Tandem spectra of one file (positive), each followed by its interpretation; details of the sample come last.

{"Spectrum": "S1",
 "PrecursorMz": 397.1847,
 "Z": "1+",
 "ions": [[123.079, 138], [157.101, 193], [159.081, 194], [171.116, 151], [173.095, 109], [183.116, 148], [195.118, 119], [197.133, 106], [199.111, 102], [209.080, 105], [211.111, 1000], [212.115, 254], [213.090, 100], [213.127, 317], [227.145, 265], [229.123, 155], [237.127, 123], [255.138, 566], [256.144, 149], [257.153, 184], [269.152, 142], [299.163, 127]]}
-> Ion C20H29O8+, likely [M+H]+ of C20H28O8; structure open. Confidence 0.97. Retention time: 3.4 min.
Peak formulas, by exact mass: 299.163 C19H23O3+; 269.152 C18H21O2+; 257.153 C17H21O2+; 255.138 C17H19O2+; 237.127 C17H17O+; 213.127 C15H17O+; 213.090 C14H13O2+; 211.111 C15H15O+; 209.080 C11H13O4+; 199.111 C14H15O+; 183.116 C14H15+; 173.095 C12H13O+; 171.116 C13H15+; 157.101 C12H13+

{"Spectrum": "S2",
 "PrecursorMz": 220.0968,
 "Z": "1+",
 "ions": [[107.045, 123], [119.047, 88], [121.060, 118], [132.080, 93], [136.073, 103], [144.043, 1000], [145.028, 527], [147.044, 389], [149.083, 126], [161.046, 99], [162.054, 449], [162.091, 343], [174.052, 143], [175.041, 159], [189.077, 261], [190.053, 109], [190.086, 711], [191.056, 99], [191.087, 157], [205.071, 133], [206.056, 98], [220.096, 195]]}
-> The ion is C12H14NO3+. Confidence 0.99. Retention time: 3.5 min.
Peak formulas, by exact mass: 220.096 C12H14NO3+ precursor; 190.086 C11H12NO2+; 189.077 C11H11NO2+•; 162.091 C10H12NO+; 162.054 C9H8NO2+; 149.083 C9H11NO+•; 147.044 C9H7O2+; 145.028 C9H5O2+; 144.043 C9H6NO+; 132.080 C9H10N+

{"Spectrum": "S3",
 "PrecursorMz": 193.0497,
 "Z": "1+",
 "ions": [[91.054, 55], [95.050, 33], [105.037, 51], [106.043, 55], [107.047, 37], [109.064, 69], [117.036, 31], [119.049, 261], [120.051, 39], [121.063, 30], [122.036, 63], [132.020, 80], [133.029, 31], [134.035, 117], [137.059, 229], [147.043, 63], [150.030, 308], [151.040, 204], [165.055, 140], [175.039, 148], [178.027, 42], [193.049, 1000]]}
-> The ion is C10H9O4+. Confidence 1.00. Retention time: 3.7 min.
Peak formulas, by exact mass: 193.049 C10H9O4+ precursor; 175.039 C10H7O3+; 165.055 C9H9O3+; 150.030 C8H6O3+•; 147.043 C9H7O2+; 137.059 C8H9O2+; 134.035 C8H6O2+•; 122.036 C7H6O2+•; 119.049 C8H7O+; 109.064 C7H9O+; 91.054 C7H7+

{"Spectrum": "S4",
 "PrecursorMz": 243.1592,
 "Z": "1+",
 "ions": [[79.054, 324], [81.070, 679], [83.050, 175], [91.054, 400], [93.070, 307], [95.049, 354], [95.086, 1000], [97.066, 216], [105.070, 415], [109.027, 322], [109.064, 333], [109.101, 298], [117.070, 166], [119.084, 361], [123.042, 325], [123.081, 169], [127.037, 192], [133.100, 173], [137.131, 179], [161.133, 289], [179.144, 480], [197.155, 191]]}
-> Ion C13H23O4+, likely [M+H]+ of C13H22O4; structure open. Confidence 0.92. Retention time: 3.8 min.
Peak formulas, by exact mass: 161.133 C12H17+; 133.100 C10H13+; 119.084 C9H11+; 117.070 C9H9+; 109.101 C8H13+; 109.064 C7H9O+; 109.027 C6H5O2+; 105.070 C8H9+; 95.086 C7H11+; 95.049 C6H7O+; 93.070 C7H9+; 91.054 C7H7+; 83.050 C5H7O+; 81.070 C6H9+; 79.054 C6H7+

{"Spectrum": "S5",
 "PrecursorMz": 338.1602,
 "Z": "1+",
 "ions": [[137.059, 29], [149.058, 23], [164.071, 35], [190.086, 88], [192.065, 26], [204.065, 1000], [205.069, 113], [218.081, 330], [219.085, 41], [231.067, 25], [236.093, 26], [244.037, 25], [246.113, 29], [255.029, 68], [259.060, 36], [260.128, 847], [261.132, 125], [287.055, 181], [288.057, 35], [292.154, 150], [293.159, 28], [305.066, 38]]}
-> The ion is C17H24NO6+. Confidence 0.96. Retention time: 3.8 min.
Peak formulas, by exact mass: 292.154 C16H22NO4+; 218.081 C12H12NO3+; 204.065 C11H10NO3+; 190.086 C11H12NO2+

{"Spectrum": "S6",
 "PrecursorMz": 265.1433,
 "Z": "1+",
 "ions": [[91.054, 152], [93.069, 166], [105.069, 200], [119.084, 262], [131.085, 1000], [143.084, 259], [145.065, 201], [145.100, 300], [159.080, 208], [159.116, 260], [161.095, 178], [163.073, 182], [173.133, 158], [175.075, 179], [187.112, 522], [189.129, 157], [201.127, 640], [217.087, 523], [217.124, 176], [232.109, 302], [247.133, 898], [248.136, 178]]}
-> The ion is C15H21O4+. Confidence 1.00. Retention time: 3.9 min.
Peak formulas, by exact mass: 247.133 C15H19O3+; 232.109 C14H16O3+•; 201.127 C14H17O+; 187.112 C13H15O+; 175.075 C11H11O2+; 161.095 C11H13O+; 159.116 C12H15+; 159.080 C11H11O+; 145.100 C11H13+; 145.065 C10H9O+; 131.085 C10H11+; 119.084 C9H11+; 105.069 C8H9+; 93.069 C7H9+; 91.054 C7H7+

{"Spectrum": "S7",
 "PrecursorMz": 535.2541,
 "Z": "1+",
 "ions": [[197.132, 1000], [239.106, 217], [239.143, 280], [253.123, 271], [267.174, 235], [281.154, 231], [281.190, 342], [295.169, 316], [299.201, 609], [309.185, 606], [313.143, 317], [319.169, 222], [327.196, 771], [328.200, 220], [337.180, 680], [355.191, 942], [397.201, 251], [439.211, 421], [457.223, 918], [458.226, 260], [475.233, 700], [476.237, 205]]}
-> Ion C28H39O10+, likely [M+H]+ of C28H38O10; structure open. Confidence 0.97. Retention time: 3.9 min.
Peak formulas, by exact mass: 475.233 C26H35O8+; 439.211 C26H31O6+; 397.201 C24H29O5+; 313.143 C19H21O4+; 309.185 C21H25O2+; 295.169 C20H23O2+; 281.190 C20H25O+; 281.154 C19H21O2+; 267.174 C19H23O+; 239.143 C17H19O+; 239.106 C16H15O2+; 197.132 C15H17+

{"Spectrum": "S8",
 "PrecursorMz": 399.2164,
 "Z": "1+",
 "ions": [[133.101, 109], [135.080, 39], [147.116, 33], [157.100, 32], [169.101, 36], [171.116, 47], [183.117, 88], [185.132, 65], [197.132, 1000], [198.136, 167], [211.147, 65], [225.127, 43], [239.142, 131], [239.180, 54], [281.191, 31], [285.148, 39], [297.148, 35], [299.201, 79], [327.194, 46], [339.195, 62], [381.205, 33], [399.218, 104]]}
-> The ion is C24H31O5+. Confidence 0.91. Retention time: 4.1 min.
Peak formulas, by exact mass: 399.218 C24H31O5+ precursor; 339.195 C22H27O3+; 327.194 C21H27O3+; 239.142 C17H19O+; 225.127 C16H17O+; 211.147 C16H19+; 197.132 C15H17+; 185.132 C14H17+; 183.117 C14H15+; 171.116 C13H15+; 133.101 C10H13+

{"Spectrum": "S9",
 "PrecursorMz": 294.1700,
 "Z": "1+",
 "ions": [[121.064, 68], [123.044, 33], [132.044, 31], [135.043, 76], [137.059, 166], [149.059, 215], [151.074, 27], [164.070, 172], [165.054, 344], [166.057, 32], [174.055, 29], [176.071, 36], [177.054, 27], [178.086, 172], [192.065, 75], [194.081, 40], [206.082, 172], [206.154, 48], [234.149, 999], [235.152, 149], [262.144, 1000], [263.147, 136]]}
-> The ion is C16H24NO4+. Confidence 0.98. Retention time: 4.1 min.
Peak formulas, by exact mass: 262.144 C15H20NO3+; 234.149 C14H20NO2+; 192.065 C10H10NO3+; 178.086 C10H12NO2+; 165.054 C9H9O3+; 164.070 C9H10NO2+; 149.059 C9H9O2+; 137.059 C8H9O2+; 135.043 C8H7O2+; 121.064 C8H9O+

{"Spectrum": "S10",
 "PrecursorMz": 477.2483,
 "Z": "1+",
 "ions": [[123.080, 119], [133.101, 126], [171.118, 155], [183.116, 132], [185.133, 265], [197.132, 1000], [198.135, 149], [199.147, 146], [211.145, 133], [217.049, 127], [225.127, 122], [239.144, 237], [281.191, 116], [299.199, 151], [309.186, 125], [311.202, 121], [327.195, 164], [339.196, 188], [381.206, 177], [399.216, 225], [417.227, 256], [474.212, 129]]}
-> The ion is C26H37O8+. Confidence 0.92. Retention time: 4.1 min.
Peak formulas, by exact mass: 417.227 C24H33O6+; 399.216 C24H31O5+; 327.195 C21H27O3+; 299.199 C20H27O2+; 225.127 C16H17O+; 217.049 C12H9O4+; 199.147 C15H19+; 197.132 C15H17+; 183.116 C14H15+; 133.101 C10H13+

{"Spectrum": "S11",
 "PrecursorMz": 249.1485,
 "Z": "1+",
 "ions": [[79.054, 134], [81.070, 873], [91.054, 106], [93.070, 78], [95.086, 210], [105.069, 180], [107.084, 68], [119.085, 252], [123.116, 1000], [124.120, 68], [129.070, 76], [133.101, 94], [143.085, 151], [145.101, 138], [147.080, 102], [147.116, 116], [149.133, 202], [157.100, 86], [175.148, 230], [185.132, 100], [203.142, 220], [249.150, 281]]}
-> The ion is C15H21O3+. Confidence 1.00. Retention time: 4.2 min.
Peak formulas, by exact mass: 249.150 C15H21O3+ precursor; 203.142 C14H19O+; 185.132 C14H17+; 175.148 C13H19+; 157.100 C12H13+; 149.133 C11H17+; 147.116 C11H15+; 147.080 C10H11O+; 145.101 C11H13+; 143.085 C11H11+; 133.101 C10H13+; 129.070 C10H9+; 123.116 C9H15+; 119.085 C9H11+; 105.069 C8H9+; 95.086 C7H11+; 93.070 C7H9+; 91.054 C7H7+; 81.070 C6H9+; 79.054 C6H7+

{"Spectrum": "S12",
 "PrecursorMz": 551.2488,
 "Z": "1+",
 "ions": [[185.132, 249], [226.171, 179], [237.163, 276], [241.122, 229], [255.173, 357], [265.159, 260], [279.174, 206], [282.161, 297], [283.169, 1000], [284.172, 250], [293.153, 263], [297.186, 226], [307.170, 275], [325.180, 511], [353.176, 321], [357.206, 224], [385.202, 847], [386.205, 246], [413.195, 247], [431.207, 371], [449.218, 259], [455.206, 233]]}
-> Ion C28H39O11+, likely [M+H]+ of C28H38O11; structure open. Confidence 0.99. Retention time: 4.4 min.
Peak formulas, by exact mass: 455.206 C26H31O7+; 413.195 C24H29O6+; 357.206 C22H29O4+; 293.153 C20H21O2+; 283.169 C19H23O2+; 282.161 C19H22O2+•; 279.174 C20H23O+; 265.159 C19H21O+; 255.173 C18H23O+; 241.122 C16H17O2+; 237.163 C18H21+; 226.171 C17H22+•; 185.132 C14H17+

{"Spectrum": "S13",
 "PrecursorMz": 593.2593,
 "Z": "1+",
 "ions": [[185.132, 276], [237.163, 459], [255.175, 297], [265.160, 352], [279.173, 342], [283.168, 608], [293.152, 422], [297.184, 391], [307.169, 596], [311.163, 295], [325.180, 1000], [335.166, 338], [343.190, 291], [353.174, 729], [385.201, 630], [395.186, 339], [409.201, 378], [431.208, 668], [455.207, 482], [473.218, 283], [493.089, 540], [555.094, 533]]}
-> Ion C30H41O12+, likely [M+H]+ of C30H40O12; structure open. Confidence 0.90. Retention time: 4.4 min.
Ranked candidates for C30H40O12 [M+H]+: Esulatin B, C=C1C(OC(C)=O)CC(=O)C(C)(C)C=CC(C)C(=O)C2(OC(C)=O)CC(C)(OC(C)=O)C(OC(C)=O)C2C1OC(C)=O (10%); other (90%)
Peak formulas, by exact mass: 409.201 C25H29O5+; 385.201 C23H29O5+; 353.174 C22H25O4+; 343.190 C21H27O4+; 325.180 C21H25O3+; 311.163 C20H23O3+; 307.169 C21H23O2+; 297.184 C20H25O2+; 293.152 C20H21O2+; 283.168 C19H23O2+; 279.173 C20H23O+; 237.163 C18H21+; 185.132 C14H17+

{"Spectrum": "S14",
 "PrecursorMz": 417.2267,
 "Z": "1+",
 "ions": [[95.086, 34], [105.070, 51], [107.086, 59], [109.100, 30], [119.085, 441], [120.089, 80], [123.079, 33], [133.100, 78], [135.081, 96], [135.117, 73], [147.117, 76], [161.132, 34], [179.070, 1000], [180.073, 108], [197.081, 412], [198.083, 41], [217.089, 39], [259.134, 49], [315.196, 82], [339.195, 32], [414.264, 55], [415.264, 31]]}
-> The ion is C24H33O6+. Confidence 0.99. Retention time: 4.6 min.
Peak formulas, by exact mass: 197.081 C10H13O4+; 179.070 C10H11O3+; 147.117 C11H15+; 135.117 C10H15+; 135.081 C9H11O+; 133.100 C10H13+; 119.085 C9H11+; 107.086 C8H11+; 105.070 C8H9+

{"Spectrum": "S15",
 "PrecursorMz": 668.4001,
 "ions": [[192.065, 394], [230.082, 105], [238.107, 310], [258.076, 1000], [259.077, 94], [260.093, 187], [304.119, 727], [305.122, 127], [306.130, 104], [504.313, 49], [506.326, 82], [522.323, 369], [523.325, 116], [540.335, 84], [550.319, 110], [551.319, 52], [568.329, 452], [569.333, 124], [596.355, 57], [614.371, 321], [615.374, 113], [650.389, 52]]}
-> No annotation. Retention time: 4.8 min.

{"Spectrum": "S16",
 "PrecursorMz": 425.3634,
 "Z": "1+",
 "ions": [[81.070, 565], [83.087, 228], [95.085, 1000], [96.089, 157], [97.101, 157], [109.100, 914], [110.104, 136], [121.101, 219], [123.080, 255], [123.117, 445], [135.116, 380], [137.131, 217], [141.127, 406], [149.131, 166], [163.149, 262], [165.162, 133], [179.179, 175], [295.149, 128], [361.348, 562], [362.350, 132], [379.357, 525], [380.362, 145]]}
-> Best ion formula, uncertain: C26H49O4+. Confidence 0.73. Retention time: 4.9 min.
Peak formulas, by exact mass: 379.357 C25H47O2+; 179.179 C13H23+; 149.131 C11H17+; 141.127 C9H17O+; 137.131 C10H17+; 135.116 C10H15+; 123.117 C9H15+; 121.101 C9H13+; 109.100 C8H13+; 97.101 C7H13+; 95.085 C7H11+; 81.070 C6H9+

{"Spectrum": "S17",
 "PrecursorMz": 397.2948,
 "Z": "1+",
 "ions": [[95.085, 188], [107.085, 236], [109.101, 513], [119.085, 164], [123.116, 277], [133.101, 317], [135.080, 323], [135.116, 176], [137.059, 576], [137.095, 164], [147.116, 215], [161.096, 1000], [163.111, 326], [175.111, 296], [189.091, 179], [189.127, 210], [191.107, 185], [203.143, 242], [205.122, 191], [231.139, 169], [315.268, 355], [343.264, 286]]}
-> Radiclonic acid, C23H40O5, [M+H]+, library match (level 2). SMILES CCC(C)CC(C)CC(CO)CC(C)C=C(C)C=C(CC(C)C(=O)O)C(=O)O The spectrum does not place double bonds or branches. Compound class: Lipids and lipid-like molecules / Prenol lipids. Retention time: 5.0 min.
Peak formulas, by exact mass: 315.268 C22H35O+; 205.122 C13H17O2+; 203.143 C14H19O+; 191.107 C12H15O2+; 189.127 C13H17O+; 189.091 C12H13O2+; 175.111 C12H15O+; 163.111 C11H15O+; 161.096 C11H13O+; 147.116 C11H15+; 137.095 C9H13O+; 137.059 C8H9O2+; 135.116 C10H15+; 135.080 C9H11O+; 133.101 C10H13+; 123.116 C9H15+; 119.085 C9H11+; 109.101 C8H13+; 107.085 C8H11+; 95.085 C7H11+

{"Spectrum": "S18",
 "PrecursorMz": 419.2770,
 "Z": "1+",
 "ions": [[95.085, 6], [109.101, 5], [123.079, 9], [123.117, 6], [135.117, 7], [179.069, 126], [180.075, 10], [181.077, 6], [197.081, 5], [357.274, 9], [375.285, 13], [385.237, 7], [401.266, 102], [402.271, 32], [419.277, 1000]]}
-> Ion C23H40NaO5+, likely [M+Na]+ of C23H40O5; structure open. Class: Prenol lipids. Another ion of the same compound would help confirm this. Confidence 0.90. Retention time: 5.0 min.
Peak formulas, by exact mass: 419.277 C23H40NaO5+ precursor; 401.266 C23H38NaO4+; 375.285 C22H40NaO3+; 357.274 C22H38NaO2+; 179.069 C10H11O3+; 135.117 C10H15+; 123.117 C9H15+; 95.085 C7H11+

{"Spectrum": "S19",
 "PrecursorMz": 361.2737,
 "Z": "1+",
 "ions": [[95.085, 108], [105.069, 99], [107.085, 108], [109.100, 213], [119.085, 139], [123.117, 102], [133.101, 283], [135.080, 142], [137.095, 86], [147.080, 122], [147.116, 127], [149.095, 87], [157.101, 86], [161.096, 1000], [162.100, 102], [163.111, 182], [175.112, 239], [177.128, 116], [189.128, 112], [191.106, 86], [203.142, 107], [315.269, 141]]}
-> The ion is C23H37O3+. Class: Prenol lipids. Confidence 1.00. Retention time: 5.0 min.
Peak formulas, by exact mass: 203.142 C14H19O+; 191.106 C12H15O2+; 177.128 C12H17O+; 175.112 C12H15O+; 163.111 C11H15O+; 161.096 C11H13O+; 157.101 C12H13+; 147.116 C11H15+; 147.080 C10H11O+; 137.095 C9H13O+; 135.080 C9H11O+; 133.101 C10H13+; 123.117 C9H15+; 119.085 C9H11+; 109.100 C8H13+; 107.085 C8H11+; 105.069 C8H9+; 95.085 C7H11+

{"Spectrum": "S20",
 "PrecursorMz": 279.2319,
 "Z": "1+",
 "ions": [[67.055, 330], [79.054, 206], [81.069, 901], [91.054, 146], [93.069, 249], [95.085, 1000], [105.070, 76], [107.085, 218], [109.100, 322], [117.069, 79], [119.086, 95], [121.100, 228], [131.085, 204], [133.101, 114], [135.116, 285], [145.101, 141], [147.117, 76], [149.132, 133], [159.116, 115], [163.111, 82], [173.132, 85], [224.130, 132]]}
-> The ion is C18H31O2+. Class: Fatty Acyls. Confidence 1.00. Retention time: 5.0 min.
Peak formulas, by exact mass: 163.111 C11H15O+; 149.132 C11H17+; 147.117 C11H15+; 145.101 C11H13+; 135.116 C10H15+; 133.101 C10H13+; 131.085 C10H11+; 121.100 C9H13+; 119.086 C9H11+; 117.069 C9H9+; 109.100 C8H13+; 107.085 C8H11+; 105.070 C8H9+; 95.085 C7H11+; 93.069 C7H9+; 91.054 C7H7+; 81.069 C6H9+; 79.054 C6H7+; 67.055 C5H7+

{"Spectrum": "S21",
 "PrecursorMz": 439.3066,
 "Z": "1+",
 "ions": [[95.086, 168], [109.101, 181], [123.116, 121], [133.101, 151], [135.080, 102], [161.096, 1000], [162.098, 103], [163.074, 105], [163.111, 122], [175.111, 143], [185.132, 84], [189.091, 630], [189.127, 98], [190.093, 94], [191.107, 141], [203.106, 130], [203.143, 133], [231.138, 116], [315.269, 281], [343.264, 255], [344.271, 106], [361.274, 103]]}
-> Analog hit: Radiclonic acid | CCC(C)CC(C)CC(CO)CC(C)C=C(C)C=C(CC(C)C(=O)O)C(=O)O | [M+H]+ | delta +42.0106 | +C2H2O. So [M+H]+ of C25H42O6. The scaffold is a hypothesis. Retention time: 5.4 min.
Peak formulas, by exact mass: 361.274 C23H37O3+; 231.138 C15H19O2+; 203.106 C13H15O2+; 191.107 C12H15O2+; 189.127 C13H17O+; 189.091 C12H13O2+; 175.111 C12H15O+; 163.111 C11H15O+; 163.074 C10H11O2+; 161.096 C11H13O+; 135.080 C9H11O+; 133.101 C10H13+; 123.116 C9H15+; 109.101 C8H13+; 95.086 C7H11+

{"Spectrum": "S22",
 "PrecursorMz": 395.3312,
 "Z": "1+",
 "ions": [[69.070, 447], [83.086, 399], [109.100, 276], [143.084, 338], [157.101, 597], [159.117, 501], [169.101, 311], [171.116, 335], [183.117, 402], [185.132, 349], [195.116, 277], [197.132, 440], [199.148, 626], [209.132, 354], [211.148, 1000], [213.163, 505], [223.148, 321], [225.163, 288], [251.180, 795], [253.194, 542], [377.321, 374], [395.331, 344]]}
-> The ion is C28H43O+. Class: Steroids and steroid derivatives. Confidence 1.00. Retention time: 5.9 min.
Ranked candidates: Cerevisterol, CC(C)C(C)C=CC(C)C1CCC2C3=CC(O)C4(O)CC(O)CCC4(C)C3CCC21C as [M+H-2H2O]+ (20%); ergosta-5,7,22,24(28)-tetraen-3beta-ol, C=C(C=CC(C)C1CCC2C3=CC=C4CC(O)CCC4(C)C3CCC21C)C(C)C as [M+H]+ (14%); 2beta,3beta,12alpha-trihydroxyergosta-7,22-diene, CC(C)C(C)C=CC(C)C1CCC2C3=CCC4CC(O)C(O)CC4(C)C3CC(O)C21C as [M+H-2H2O]+ (6%); other (60%)
Peak formulas, by exact mass: 395.331 C28H43O+ precursor; 253.194 C19H25+; 225.163 C17H21+; 223.148 C17H19+; 213.163 C16H21+; 211.148 C16H19+; 209.132 C16H17+; 199.148 C15H19+; 197.132 C15H17+; 195.116 C15H15+; 185.132 C14H17+; 183.117 C14H15+; 171.116 C13H15+; 169.101 C13H13+; 159.117 C12H15+; 157.101 C12H13+; 143.084 C11H11+; 109.100 C8H13+; 83.086 C6H11+; 69.070 C5H9+

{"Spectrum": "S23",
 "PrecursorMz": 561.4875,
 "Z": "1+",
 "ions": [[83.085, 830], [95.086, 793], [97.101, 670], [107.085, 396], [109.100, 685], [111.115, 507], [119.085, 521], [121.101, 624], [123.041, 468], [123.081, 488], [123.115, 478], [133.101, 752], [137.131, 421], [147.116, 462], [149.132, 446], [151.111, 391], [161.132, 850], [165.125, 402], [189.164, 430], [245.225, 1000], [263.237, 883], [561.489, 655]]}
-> The ion is C36H65O4+. Class: Fatty Acyls. Confidence 1.00. Retention time: 6.0 min.
Peak formulas, by exact mass: 561.489 C36H65O4+ precursor; 245.225 C18H29+; 189.164 C14H21+; 161.132 C12H17+; 151.111 C10H15O+; 149.132 C11H17+; 147.116 C11H15+; 137.131 C10H17+; 133.101 C10H13+; 123.115 C9H15+; 121.101 C9H13+; 119.085 C9H11+; 109.100 C8H13+; 107.085 C8H11+; 97.101 C7H13+; 95.086 C7H11+; 83.085 C6H11+

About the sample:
Source: Curreya grandicipis
Instrument: impact HD
Preparation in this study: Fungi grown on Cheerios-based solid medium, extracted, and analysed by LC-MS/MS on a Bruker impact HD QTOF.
Medium: Cheerios-based medium
Material: fungal culture extract
Project: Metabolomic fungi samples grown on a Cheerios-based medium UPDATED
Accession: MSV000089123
